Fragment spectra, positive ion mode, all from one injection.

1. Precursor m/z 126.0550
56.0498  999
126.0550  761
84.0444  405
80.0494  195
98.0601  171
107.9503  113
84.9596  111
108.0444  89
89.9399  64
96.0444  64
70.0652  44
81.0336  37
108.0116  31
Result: Composition C6H8NO2+; not identified further. Possibly formed in the source. tR 205 s.
Peaks:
- m/z 126.0550 C6H8NO2+ (precursor)
- m/z 108.0444 C6H6NO+ loss of H2O
- m/z 98.0601 C5H8NO+ loss of CO
- m/z 96.0444 C5H6NO+ loss of CH2O
- m/z 84.0444 C4H6NO+ loss of C2H2O
- m/z 80.0494 C5H6N+ loss of CH2O2
- m/z 70.0652 C4H8N+ loss of C2O2
- m/z 56.0498 C3H6N+ loss of C3H2O2

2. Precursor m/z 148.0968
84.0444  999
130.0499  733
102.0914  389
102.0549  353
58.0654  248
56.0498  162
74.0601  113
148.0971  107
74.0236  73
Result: Composition C6H14NO3+; not identified further. Likely class: Carboxylic acids and derivatives. tR 199 s.
Peaks:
- m/z 148.0971 C6H14NO3+ (precursor)
- m/z 102.0914 C5H12NO+ loss of CH2O2
- m/z 102.0549 C4H8NO2+ loss of C2H6O
- m/z 84.0444 C4H6NO+ loss of C2H8O2
- m/z 74.0601 C3H8NO+ loss of C3H6O2
- m/z 74.0236 C2H4NO2+ loss of C4H10O
- m/z 58.0654 C3H8N+ loss of C3H6O3
- m/z 56.0498 C3H6N+ loss of C3H8O3

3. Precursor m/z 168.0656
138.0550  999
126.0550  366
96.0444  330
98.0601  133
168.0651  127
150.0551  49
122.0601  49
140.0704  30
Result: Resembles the [M+H-2H2O]+ spectrum of N-acetylglucosamine (CC(=O)NC1C(O)OC(CO)C(O)C1O, m/z 186.0761); the precursor differs by -H2O. 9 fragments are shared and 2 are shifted. That gives C8H10NO3+. The link is tentative. tR 205 s.
Peaks:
- m/z 168.0651 C8H10NO3+ (precursor)
- m/z 150.0551 C8H8NO2+ loss of H2O
- m/z 138.0550 C7H8NO2+ loss of CH2O
- m/z 126.0550 C6H8NO2+ loss of C2H2O
- m/z 98.0601 C5H8NO+ loss of C3H2O2
- m/z 96.0444 C5H6NO+ loss of C3H4O2

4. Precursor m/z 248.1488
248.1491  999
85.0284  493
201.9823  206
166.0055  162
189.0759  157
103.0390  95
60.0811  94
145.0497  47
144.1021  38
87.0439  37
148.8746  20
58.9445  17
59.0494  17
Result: acylcarnitine; CAR 4:0;O; C11H21NO5; [M+H]+. Only the carbons, unsaturation and extra oxygens of the chain are known. tR 229 s.
Peaks:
- m/z 248.1491 C11H22NO5+ (precursor)
- m/z 189.0759 C8H13O5+ loss of C3H9N
- m/z 145.0497 C6H9O4+
- m/z 144.1021 C7H14NO2+
- m/z 103.0390 C4H7O3+
- m/z 87.0439 C4H7O2+
- m/z 85.0284 C4H5O2+
- m/z 60.0811 C3H10N+

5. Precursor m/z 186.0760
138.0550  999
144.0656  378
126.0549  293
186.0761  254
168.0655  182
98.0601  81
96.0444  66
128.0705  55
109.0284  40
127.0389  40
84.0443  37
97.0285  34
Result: Composition C8H12NO4+; not identified further. Likely class: Organooxygen compounds. tR 204 s.
Peaks:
- m/z 186.0761 C8H12NO4+ (precursor)
- m/z 168.0655 C8H10NO3+ loss of H2O
- m/z 144.0656 C6H10NO3+ loss of C2H2O
- m/z 138.0550 C7H8NO2+ loss of CH4O2
- m/z 128.0705 C6H10NO2+ loss of C2H2O2
- m/z 127.0389 C6H7O3+ loss of C2H5NO
- m/z 126.0549 C6H8NO2+ loss of C2H4O2
- m/z 109.0284 C6H5O2+ loss of C2H7NO2
- m/z 98.0601 C5H8NO+ loss of C3H4O3
- m/z 96.0444 C5H6NO+ loss of C3H6O3

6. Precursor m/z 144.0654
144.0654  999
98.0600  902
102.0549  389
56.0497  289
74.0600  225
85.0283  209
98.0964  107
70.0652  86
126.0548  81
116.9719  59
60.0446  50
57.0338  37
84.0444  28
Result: Composition C6H10NO3+; not identified further. Possibly formed in the source. tR 210 s.
Peaks:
- m/z 144.0654 C6H10NO3+ (precursor)
- m/z 126.0548 C6H8NO2+ loss of H2O
- m/z 102.0549 C4H8NO2+ loss of C2H2O
- m/z 98.0600 C5H8NO+ loss of CH2O2
- m/z 85.0283 C4H5O2+ loss of C2H5NO
- m/z 74.0600 C3H8NO+ loss of C3H2O2
- m/z 70.0652 C4H8N+ loss of C2H2O3
- m/z 60.0446 C2H6NO+ loss of C4H4O2
- m/z 57.0338 C3H5O+ loss of C3H5NO2
- m/z 56.0497 C3H6N+ loss of C3H4O3

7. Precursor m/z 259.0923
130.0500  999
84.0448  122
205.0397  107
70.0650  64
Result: Composition C10H15N2O6+; not identified further. Likely class: Carboxylic acids and derivatives. tR 192 s.
Peaks:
- m/z 130.0500 C5H8NO3+
- m/z 84.0448 C4H6NO+
- m/z 70.0650 C4H8N+

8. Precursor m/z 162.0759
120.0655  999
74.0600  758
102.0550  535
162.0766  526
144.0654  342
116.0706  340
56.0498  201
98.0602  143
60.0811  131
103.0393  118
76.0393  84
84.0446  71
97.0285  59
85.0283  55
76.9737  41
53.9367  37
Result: Ion C6H12NO4+, likely [M+H]+ of C6H11NO4; structure open. Likely class: Carboxylic acids and derivatives. tR 218 s.
Ranked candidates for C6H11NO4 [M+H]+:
- N-acetyl-threonine, CC(=O)NC(C(=O)O)C(C)O (0.16)
- something else (0.84)
Peaks:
- m/z 162.0766 C6H12NO4+ (precursor)
- m/z 144.0654 C6H10NO3+ loss of H2O
- m/z 120.0655 C4H10NO3+ loss of C2H2O
- m/z 116.0706 C5H10NO2+ loss of CH2O2
- m/z 103.0393 C4H7O3+ loss of C2H5NO
- m/z 102.0550 C4H8NO2+ loss of C2H4O2
- m/z 98.0602 C5H8NO+ loss of CH2O2 + H2O
- m/z 97.0285 C5H5O2+ loss of CH7NO2
- m/z 85.0283 C4H5O2+ loss of C2H7NO2
- m/z 84.0446 C4H6NO+ loss of C2H6O3
- m/z 76.0393 C2H6NO2+ loss of C4H6O2
- m/z 74.0600 C3H8NO+ loss of C3H4O3
- m/z 60.0811 C3H10N+
- m/z 56.0498 C3H6N+

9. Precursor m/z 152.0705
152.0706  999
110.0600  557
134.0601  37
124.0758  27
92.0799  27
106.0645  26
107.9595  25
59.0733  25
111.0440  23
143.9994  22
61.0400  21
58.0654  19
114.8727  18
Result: Composition C8H10NO2+; not identified further. tR 215 s.
Peaks:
- m/z 152.0706 C8H10NO2+ (precursor)
- m/z 134.0601 C8H8NO+ loss of H2O
- m/z 124.0758 C7H10NO+ loss of CO
- m/z 111.0440 C6H7O2+ loss of C2H3N
- m/z 110.0600 C6H8NO+ loss of C2H2O
- m/z 106.0645 C7H8N+ loss of CH2O2

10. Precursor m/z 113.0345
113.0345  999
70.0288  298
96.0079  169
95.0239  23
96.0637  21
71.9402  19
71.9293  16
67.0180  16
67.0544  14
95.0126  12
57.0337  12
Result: Level 2: Uracil | C4H4N2O2 | [M+H]+ | O=c1cc[nH]c(=O)[nH]1. Class: Organoheterocyclic compounds / Diazines. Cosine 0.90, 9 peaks. tR 209 s.
Peaks:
- m/z 113.0345 C4H5N2O2+ (precursor)
- m/z 96.0079 C4H2NO2+ loss of NH3
- m/z 95.0239 C4H3N2O+ loss of H2O
- m/z 70.0288 C3H4NO+ loss of HNCO

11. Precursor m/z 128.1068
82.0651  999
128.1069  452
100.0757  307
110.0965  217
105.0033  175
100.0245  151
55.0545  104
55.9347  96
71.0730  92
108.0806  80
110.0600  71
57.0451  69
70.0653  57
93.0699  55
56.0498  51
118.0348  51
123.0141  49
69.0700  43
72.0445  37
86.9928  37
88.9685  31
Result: Composition C7H14NO+; not identified further. tR 177 s.
Ranked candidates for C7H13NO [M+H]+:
- 3-imino-5-methylhexan-2-one, CC(=O)C(=N)CC(C)C (0.11)
- 1-(pyrrolidin-1-yl)propan-2-one, CC(=O)CN1CCCC1 (0.03)
- something else (0.86)
Peaks:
- m/z 128.1069 C7H14NO+ (precursor)
- m/z 110.0965 C7H12N+ loss of H2O
- m/z 100.0757 C5H10NO+ loss of C2H4
- m/z 93.0699 C7H9+ loss of H2O + NH3
- m/z 82.0651 C5H8N+ loss of C2H6O
- m/z 70.0653 C4H8N+ loss of C3H6O
- m/z 69.0700 C5H9+ loss of C2H5NO
- m/z 56.0498 C3H6N+ loss of C4H8O
- m/z 55.0545 C4H7+ loss of C3H7NO

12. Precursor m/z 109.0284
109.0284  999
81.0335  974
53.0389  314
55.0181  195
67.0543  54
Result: Composition C6H5O2+; not identified further. tR 220 s.
Peaks:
- m/z 109.0284 C6H5O2+ (precursor)
- m/z 81.0335 C5H5O+ loss of CO
- m/z 55.0181 C3H3O+ loss of C3H2O
- m/z 53.0389 C4H5+ loss of C2O2

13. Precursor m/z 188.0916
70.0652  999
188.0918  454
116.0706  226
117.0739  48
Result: Ion C8H14NO4+, likely [M+H]+ of C8H13NO4; structure open. Likely class: Carboxylic acids and derivatives. tR 203 s.
Ranked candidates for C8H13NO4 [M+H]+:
- 2-[(2S)-pyrrolidine-2-carbonyl]oxypropanoic acid, CC(OC(=O)C1CCCN1)C(=O)O (0.10)
- something else (0.90)
Peaks:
- m/z 188.0918 C8H14NO4+ (precursor)
- m/z 116.0706 C5H10NO2+ loss of C3H4O2
- m/z 70.0652 C4H8N+

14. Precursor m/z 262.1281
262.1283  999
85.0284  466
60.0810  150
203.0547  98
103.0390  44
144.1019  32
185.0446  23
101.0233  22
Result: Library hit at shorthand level: CAR 4:1;O2 | C11H19NO6 | [M+H]+. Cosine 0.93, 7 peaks. tR 227 s.
Peaks:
- m/z 262.1283 C11H20NO6+ (precursor)
- m/z 203.0547 C8H11O6+ loss of C3H9N
- m/z 185.0446 C8H9O5+ loss of C3H11NO
- m/z 144.1019 C7H14NO2+
- m/z 103.0390 C4H7O3+
- m/z 101.0233 C4H5O3+
- m/z 85.0284 C4H5O2+
- m/z 60.0810 C3H10N+

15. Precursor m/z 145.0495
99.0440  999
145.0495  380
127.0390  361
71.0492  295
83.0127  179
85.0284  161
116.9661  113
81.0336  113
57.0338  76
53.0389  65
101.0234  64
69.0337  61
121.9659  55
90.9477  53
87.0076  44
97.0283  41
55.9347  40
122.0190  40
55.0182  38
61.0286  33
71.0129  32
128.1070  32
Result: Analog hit: Monomethyl glutaric acid | COC(=O)CCCC(=O)O | [M+H-H2O]+ | delta +15.9949 | +O. (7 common, 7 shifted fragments) Ion formula C6H9O4+. The scaffold is a hypothesis. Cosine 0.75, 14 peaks. tR 189 s.
Peaks:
- m/z 145.0495 C6H9O4+ (precursor)
- m/z 127.0390 C6H7O3+ loss of H2O
- m/z 101.0234 C4H5O3+ loss of C2H4O
- m/z 99.0440 C5H7O2+ loss of CH2O2
- m/z 97.0283 C5H5O2+ loss of CH4O2
- m/z 85.0284 C4H5O2+ loss of C2H4O2
- m/z 81.0336 C5H5O+ loss of CH2O2 + H2O
- m/z 71.0492 C4H7O+ loss of C2H2O3
- m/z 71.0129 C3H3O2+ loss of C3H6O2
- m/z 69.0337 C4H5O+ loss of C2H4O3
- m/z 61.0286 C2H5O2+ loss of C4H4O2
- m/z 57.0338 C3H5O+ loss of C3H4O3
- m/z 55.0182 C3H3O+ loss of C3H6O3
- m/z 53.0389 C4H5+ loss of C2H4O4

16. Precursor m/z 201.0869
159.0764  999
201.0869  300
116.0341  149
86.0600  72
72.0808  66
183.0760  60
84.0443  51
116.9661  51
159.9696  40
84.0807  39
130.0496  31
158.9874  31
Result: Composition C8H13N2O4+; not identified further. tR 212 s.
Peaks:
- m/z 201.0869 C8H13N2O4+ (precursor)
- m/z 183.0760 C8H11N2O3+ loss of H2O
- m/z 159.0764 C6H11N2O3+ loss of C2H2O
- m/z 116.0341 C4H6NO3+ loss of C4H7NO
- m/z 86.0600 C4H8NO+
- m/z 84.0443 C4H6NO+
- m/z 72.0808 C4H10N+

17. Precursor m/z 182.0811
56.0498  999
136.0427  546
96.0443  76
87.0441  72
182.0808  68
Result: Ion C9H12NO3+, likely [M+H]+ of C9H11NO3; structure open. tR 201 s.
Peaks:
- m/z 182.0808 C9H12NO3+ (precursor)
- m/z 96.0443 C5H6NO+ loss of C4H6O2
- m/z 87.0441 C4H7O2+ loss of C5H5NO
- m/z 56.0498 C3H6N+

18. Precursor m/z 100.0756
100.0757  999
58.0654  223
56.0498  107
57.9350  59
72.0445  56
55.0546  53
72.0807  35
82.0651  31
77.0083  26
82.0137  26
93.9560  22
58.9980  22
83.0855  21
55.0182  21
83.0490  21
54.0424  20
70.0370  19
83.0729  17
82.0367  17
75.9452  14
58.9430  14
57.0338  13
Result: Composition C5H10NO+; not identified further. tR 229 s.
Peaks:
- m/z 100.0757 C5H10NO+ (precursor)
- m/z 83.0490 C5H7O+ loss of NH3
- m/z 82.0651 C5H8N+ loss of H2O
- m/z 72.0807 C4H10N+ loss of CO
- m/z 72.0445 C3H6NO+ loss of C2H4
- m/z 58.0654 C3H8N+ loss of C2H2O
- m/z 57.0338 C3H5O+ loss of C2H5N
- m/z 56.0498 C3H6N+ loss of C2H4O
- m/z 55.0546 C4H7+ loss of CH3NO
- m/z 55.0182 C3H3O+ loss of C2H7N

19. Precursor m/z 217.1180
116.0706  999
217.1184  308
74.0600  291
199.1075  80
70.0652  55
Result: Level 3: C9H16N2O4 | [M+H]+ | H-thr-pro-oh or isomer | C(=O)(C(N)C(C)O)N1CCCC1C(=O)O. tR 205 s.
Peaks:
- m/z 217.1184 C9H17N2O4+ (precursor)
- m/z 199.1075 C9H15N2O3+ loss of H2O
- m/z 116.0706 C5H10NO2+
- m/z 74.0600 C3H8NO+
- m/z 70.0652 C4H8N+

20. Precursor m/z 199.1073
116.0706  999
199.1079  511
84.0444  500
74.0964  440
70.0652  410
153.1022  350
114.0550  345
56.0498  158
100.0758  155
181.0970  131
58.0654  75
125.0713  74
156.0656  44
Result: Composition C9H15N2O3+; not identified further. Likely class: Carboxylic acids and derivatives. tR 228 s.
Ranked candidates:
- NC1(C(=O)N2CCCC2C(=O)O)CC1 as [M+H]+ (0.05)
- CC=C(N)C(=O)N1CCCC1C(=O)O as [M+H]+ (in silico) (0.04)
- H-thr-pro-oh, CC(O)C(N)C(=O)N1CCCC1C(=O)O as [M+H-H2O]+ (0.03)
- something else (0.88)
Peaks:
- m/z 199.1079 C9H15N2O3+ (precursor)
- m/z 181.0970 C9H13N2O2+ loss of H2O
- m/z 156.0656 C7H10NO3+ loss of C2H5N
- m/z 153.1022 C8H13N2O+ loss of CH2O2
- m/z 125.0713 C6H9N2O+ loss of C3H6O2
- m/z 116.0706 C5H10NO2+ loss of C4H5NO
- m/z 114.0550 C5H8NO2+ loss of C4H7NO
- m/z 100.0758 C5H10NO+ loss of C4H5NO2
- m/z 84.0444 C4H6NO+
- m/z 74.0964 C4H12N+
- m/z 70.0652 C4H8N+
- m/z 58.0654 C3H8N+
- m/z 56.0498 C3H6N+

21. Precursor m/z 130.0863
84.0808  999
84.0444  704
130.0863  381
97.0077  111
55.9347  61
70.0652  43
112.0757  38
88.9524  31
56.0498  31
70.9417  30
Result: Composition C6H12NO2+; not identified further. Likely class: Carboxylic acids and derivatives. tR 185 s.
Peaks:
- m/z 130.0863 C6H12NO2+ (precursor)
- m/z 84.0808 C5H10N+ loss of CH2O2
- m/z 84.0444 C4H6NO+ loss of C2H6O
- m/z 70.0652 C4H8N+ loss of C2H4O2

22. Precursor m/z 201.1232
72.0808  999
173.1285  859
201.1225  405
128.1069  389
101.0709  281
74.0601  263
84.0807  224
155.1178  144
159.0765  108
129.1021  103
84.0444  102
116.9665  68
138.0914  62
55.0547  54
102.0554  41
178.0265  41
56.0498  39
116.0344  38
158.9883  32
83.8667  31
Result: Composition C9H17N2O3+; not identified further. Likely class: Carboxylic acids and derivatives. tR 190 s.
Peaks:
- m/z 201.1225 C9H17N2O3+ (precursor)
- m/z 173.1285 C8H17N2O2+ loss of CO
- m/z 159.0765 C6H11N2O3+ loss of C3H6
- m/z 155.1178 C8H15N2O+ loss of CH2O2
- m/z 138.0914 C8H12NO+ loss of CH5NO2
- m/z 129.1021 C6H13N2O+ loss of C3H4O2
- m/z 128.1069 C7H14NO+ loss of C2H3NO2
- m/z 102.0554 C4H8NO2+ loss of C5H9NO
- m/z 101.0709 C4H9N2O+
- m/z 84.0807 C5H10N+
- m/z 84.0444 C4H6NO+
- m/z 74.0601 C3H8NO+
- m/z 72.0808 C4H10N+
- m/z 55.0547 C4H7+

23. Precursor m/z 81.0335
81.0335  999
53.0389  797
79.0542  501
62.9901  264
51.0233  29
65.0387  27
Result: Composition C5H5O+; not identified further. tR 214 s.
Peaks:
- m/z 81.0335 C5H5O+ (precursor)
- m/z 53.0389 C4H5+ loss of CO

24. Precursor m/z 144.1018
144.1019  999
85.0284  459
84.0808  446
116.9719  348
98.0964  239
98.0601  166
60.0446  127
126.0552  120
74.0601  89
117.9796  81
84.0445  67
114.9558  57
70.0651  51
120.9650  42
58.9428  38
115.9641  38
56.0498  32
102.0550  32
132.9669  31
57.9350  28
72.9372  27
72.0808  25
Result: Composition C7H14NO2+; not identified further. tR 192 s.
Peaks:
- m/z 144.1019 C7H14NO2+ (precursor)
- m/z 102.0550 C4H8NO2+ loss of C3H6
- m/z 98.0964 C6H12N+ loss of CH2O2
- m/z 98.0601 C5H8NO+ loss of C2H6O
- m/z 85.0284 C4H5O2+ loss of C3H9N
- m/z 84.0808 C5H10N+ loss of C2H4O2
- m/z 84.0445 C4H6NO+ loss of C3H8O
- m/z 74.0601 C3H8NO+ loss of C4H6O
- m/z 72.0808 C4H10N+ loss of C3H4O2
- m/z 70.0651 C4H8N+ loss of C3H6O2
- m/z 60.0446 C2H6NO+ loss of C5H8O
- m/z 56.0498 C3H6N+ loss of C4H8O2

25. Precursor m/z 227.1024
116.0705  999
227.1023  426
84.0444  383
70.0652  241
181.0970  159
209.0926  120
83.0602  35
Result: Level 2: PyroGlu-Pro | C10H14N2O4 | [M+H]+ | O=C1CCC(C(=O)N2CCCC2C(=O)O)N1 Isomers are not excluded. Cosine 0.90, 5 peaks. tR 177 s.
Peaks:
- m/z 227.1023 C10H15N2O4+ (precursor)
- m/z 209.0926 C10H13N2O3+ loss of H2O
- m/z 181.0970 C9H13N2O2+ loss of CH2O2
- m/z 116.0705 C5H10NO2+
- m/z 84.0444 C4H6NO+ (*C1CCC(=O)N1)
- m/z 70.0652 C4H8N+ pyrrolinium (proline/pyrrolidine immonium)

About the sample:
Species: Homo sapiens
Preparation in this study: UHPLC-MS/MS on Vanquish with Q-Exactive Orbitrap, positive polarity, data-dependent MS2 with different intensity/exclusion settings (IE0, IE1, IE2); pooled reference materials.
Sample metadata: method: LC-MS/MS positive, data-dependent MS2 setting IE1; material: vaginal fluid
Study: Metabolomic Profiling of Biological Reference Materials using a Multi-Platform High Resolution Mass Spectrometric Approach
MassIVE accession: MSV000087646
